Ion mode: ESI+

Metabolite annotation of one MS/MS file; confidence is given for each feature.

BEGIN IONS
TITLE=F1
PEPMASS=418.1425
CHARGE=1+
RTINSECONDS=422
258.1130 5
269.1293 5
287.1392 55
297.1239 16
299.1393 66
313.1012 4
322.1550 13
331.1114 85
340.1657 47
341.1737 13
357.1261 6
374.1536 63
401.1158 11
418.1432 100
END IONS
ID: Best formula C20H23N3O5S as [M+H]+; not identified further.
Fragment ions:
- 269.1293 C16H17N2O2+ loss of C4H7NO3S
- 287.1392 C16H19N2O3+ loss of C4H5NO2S
- 297.1239 C17H17N2O3+ loss of C3H7NO2S
- 299.1393 C17H19N2O3+ loss of C3H5NO2S
- 313.1012 C17H17N2O2S+ loss of C3H7NO3
- 322.1550 C19H20N3O2+ loss of CH4O3S
- 331.1114 C17H19N2O3S+ loss of C3H5NO2
- 340.1657 C19H22N3O3+ loss of CH2O2S
- 341.1737 C19H23N3O3+•
- 357.1261 C19H21N2O3S+ loss of CH3NO2
- 374.1536 C19H24N3O3S+ loss of CO2
- 401.1158 C20H21N2O5S+ loss of NH3
- 418.1432 C20H24N3O5S+ precursor

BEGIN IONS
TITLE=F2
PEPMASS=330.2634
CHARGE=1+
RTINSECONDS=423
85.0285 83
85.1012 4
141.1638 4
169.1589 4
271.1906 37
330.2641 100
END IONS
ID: [M+H]+ of CAR 11:0, C18H35NO4 (rule-based lipid annotation).
Fragment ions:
- 85.0285 C4H5O2+
- 85.1012 C6H13+
- 141.1638 C10H21+ loss of C8H15NO4
- 169.1589 C11H21O+ loss of C7H15NO3
- 271.1906 C15H27O4+ loss of C3H9N
- 330.2641 C18H36NO4+ precursor

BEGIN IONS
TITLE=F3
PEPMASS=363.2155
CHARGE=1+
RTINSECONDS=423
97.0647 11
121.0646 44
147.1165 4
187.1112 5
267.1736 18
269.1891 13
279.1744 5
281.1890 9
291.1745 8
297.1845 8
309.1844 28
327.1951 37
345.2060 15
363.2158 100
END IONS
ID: Putatively Hydrocortisone (C21H30O5, [M+H]+): CC12CCC(=O)C=C1CCC1C2C(O)CC2(C)C1CCC2(O)C(=O)CO. Belongs to Steroids and steroid derivatives.
Fragment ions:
- 97.0647 C6H9O+
- 121.0646 C8H9O+
- 187.1112 C13H15O+ loss of C8H16O4
- 267.1736 C19H23O+ loss of C2H8O4
- 269.1891 C19H25O+ loss of C2H6O4
- 281.1890 C20H25O+ loss of CH6O4
- 291.1745 C21H23O+ loss of H8O4
- 297.1845 C20H25O2+ loss of CH6O3
- 309.1844 C21H25O2+ loss of 3 H2O
- 327.1951 C21H27O3+ loss of 2 H2O
- 345.2060 C21H29O4+ loss of H2O
- 363.2158 C21H31O5+ precursor

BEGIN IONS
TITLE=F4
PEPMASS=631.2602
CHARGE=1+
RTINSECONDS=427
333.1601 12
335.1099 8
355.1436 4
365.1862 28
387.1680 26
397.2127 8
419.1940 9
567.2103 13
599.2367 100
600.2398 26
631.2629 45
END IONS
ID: C33H40N2O9, seen as [M+Na]+. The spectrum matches Reserpine, COC(=O)C1C2CC3c4[nH]c5cc(OC)ccc5c4CCN3CC2CC(OC(=O)c2cc(OC)c(OC)c(OC)c2)C1OC (MSI level 2).
Fragment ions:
- 387.1680 C22H24N2NaO3+
- 419.1940 C23H28N2NaO4+
- 599.2367 C32H36N2NaO8+ loss of CH4O
- 631.2629 C33H40N2NaO9+ precursor

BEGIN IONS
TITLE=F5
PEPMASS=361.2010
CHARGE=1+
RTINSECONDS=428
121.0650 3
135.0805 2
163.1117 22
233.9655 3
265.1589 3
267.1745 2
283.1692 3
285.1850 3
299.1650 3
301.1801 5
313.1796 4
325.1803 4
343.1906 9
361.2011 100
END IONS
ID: Formula C21H28O5, ion [M+H]+. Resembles Cortisone (CC12CCC(=O)C=C1CCC1C2C(=O)CC2(C)C1CCC2(O)C(=O)CO) but not peak for peak; possibly an isomer.
Fragment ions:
- 121.0650 C8H9O+
- 135.0805 C9H11O+
- 163.1117 C11H15O+ loss of C10H14O4
- 265.1589 C19H21O+ loss of C2H8O4
- 267.1745 C19H23O+ loss of C2H6O4
- 283.1692 C19H23O2+ loss of C2H6O3
- 285.1850 C19H25O2+ loss of C2H4O3
- 299.1650 C19H23O3+ loss of C2H6O2
- 301.1801 C19H25O3+ loss of C2H4O2
- 313.1796 C20H25O3+ loss of CH4O2
- 325.1803 C21H25O3+ loss of 2 H2O
- 343.1906 C21H27O4+ loss of H2O
- 361.2011 C21H29O5+ precursor

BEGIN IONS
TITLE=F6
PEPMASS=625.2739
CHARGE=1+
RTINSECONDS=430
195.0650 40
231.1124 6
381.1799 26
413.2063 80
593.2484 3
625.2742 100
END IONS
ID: Likely formula C33H40N2O10 ([M+H]+, ion C33H41N2O10+).
Structure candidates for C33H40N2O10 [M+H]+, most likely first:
- COC(=O)C1C2CC3N(CCC34C(=O)Nc3cc(OC)ccc34)CC2CC(OC(=O)c2cc(OC)c(OC)c(OC)c2)C1OC (in silico) 13%
- COC(=O)C1C2CC3C4=Nc5cc(OC)c(O)cc5C4CCN3CC2CC(OC(=O)c2cc(OC)c(OC)c(OC)c2)C1OC (in silico) 3%
- something else 84%
Fragment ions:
- 195.0650 C10H11O4+
- 231.1124 C13H15N2O2+
- 381.1799 C22H25N2O4+
- 413.2063 C23H29N2O5+
- 593.2484 C32H37N2O9+ loss of CH4O
- 625.2742 C33H41N2O10+ precursor

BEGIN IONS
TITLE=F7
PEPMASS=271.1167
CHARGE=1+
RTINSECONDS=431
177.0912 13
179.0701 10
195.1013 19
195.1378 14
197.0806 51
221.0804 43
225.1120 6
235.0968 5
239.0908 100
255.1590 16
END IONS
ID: Likely formula C13H18O6 ([M+H]+, ion C13H19O6+).
Fragment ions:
- 177.0912 C11H13O2+ loss of C2H6O4
- 179.0701 C10H11O3+ loss of C3H8O3
- 195.1013 C11H15O3+ loss of C2H4O3
- 197.0806 C10H13O4+ loss of C3H6O2
- 221.0804 C12H13O4+ loss of CH6O2
- 225.1120 C12H17O4+ loss of CH2O2
- 235.0968 C13H15O4+ loss of 2 H2O
- 239.0908 C12H15O5+ loss of CH4O

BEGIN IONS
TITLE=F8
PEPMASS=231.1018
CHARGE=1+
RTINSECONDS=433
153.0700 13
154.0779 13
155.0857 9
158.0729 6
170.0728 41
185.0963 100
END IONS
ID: Likely formula C14H14O3 ([M+H]+, ion C14H15O3+). Likely class: Naphthalenes.
Fragment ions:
- 153.0700 C12H9+ loss of C2H6O3
- 154.0779 C12H10+•
- 155.0857 C12H11+ loss of C2H4O3
- 170.0728 C12H10O+•
- 185.0963 C13H13O+ loss of CH2O2

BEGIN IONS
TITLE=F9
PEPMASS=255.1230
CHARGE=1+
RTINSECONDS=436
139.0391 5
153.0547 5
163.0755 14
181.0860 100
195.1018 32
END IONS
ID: Likely formula C13H18O5 ([M+H]+, ion C13H19O5+).
Fragment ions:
- 139.0391 C7H7O3+ loss of C6H12O2
- 153.0547 C8H9O3+ loss of C5H10O2
- 163.0755 C10H11O2+ loss of C3H8O3
- 181.0860 C10H13O3+ loss of C3H6O2
- 195.1018 C11H15O3+ loss of C2H4O2

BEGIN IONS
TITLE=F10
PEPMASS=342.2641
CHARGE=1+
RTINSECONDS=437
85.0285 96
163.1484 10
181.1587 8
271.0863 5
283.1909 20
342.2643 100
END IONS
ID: acylcarnitine; CAR 12:1; C19H35NO4; [M+H]+. Double-bond position and branching are not determined.
Fragment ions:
- 85.0285 C4H5O2+
- 163.1484 C12H19+ loss of C7H17NO4
- 181.1587 C12H21O+ loss of C7H15NO3
- 283.1909 C16H27O4+ loss of C3H9N
- 342.2643 C19H36NO4+ precursor

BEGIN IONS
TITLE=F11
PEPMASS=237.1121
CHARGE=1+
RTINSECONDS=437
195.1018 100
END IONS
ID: Composition C13H17O4+; not identified further.
Structure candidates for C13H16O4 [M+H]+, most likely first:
- [2,6-dimethoxy-4-[(E)-prop-1-enyl]phenyl] acetate, CC=Cc1cc(OC)c(OC(C)=O)c(OC)c1 19%
- something else 81%
Fragment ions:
- 195.1018 C11H15O3+ loss of C2H2O

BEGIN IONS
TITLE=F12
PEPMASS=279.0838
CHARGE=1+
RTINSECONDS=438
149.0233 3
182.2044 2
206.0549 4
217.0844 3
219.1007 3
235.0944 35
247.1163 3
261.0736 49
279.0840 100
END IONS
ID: Likely formula C12H16O6 ([M+Na]+, ion C12H16NaO6+).
Structure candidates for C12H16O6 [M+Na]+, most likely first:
- Viridicatic acid, CCCCCC(=O)C1=C(O)C(CC(=O)O)OC1=O 15%
- 2,3-bis(2-oxobutyl)but-2-enedioic acid, CCC(=O)CC(C(=O)O)=C(CC(=O)CC)C(=O)O 9%
- something else 76%
Fragment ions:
- 149.0233 C8H5O3+ loss of C4H11NaO3
- 217.0844 C11H14NaO3+ loss of CH2O3
- 235.0944 C11H16NaO4+ loss of CO2
- 261.0736 C12H14NaO5+ loss of H2O
- 279.0840 C12H16NaO6+ precursor
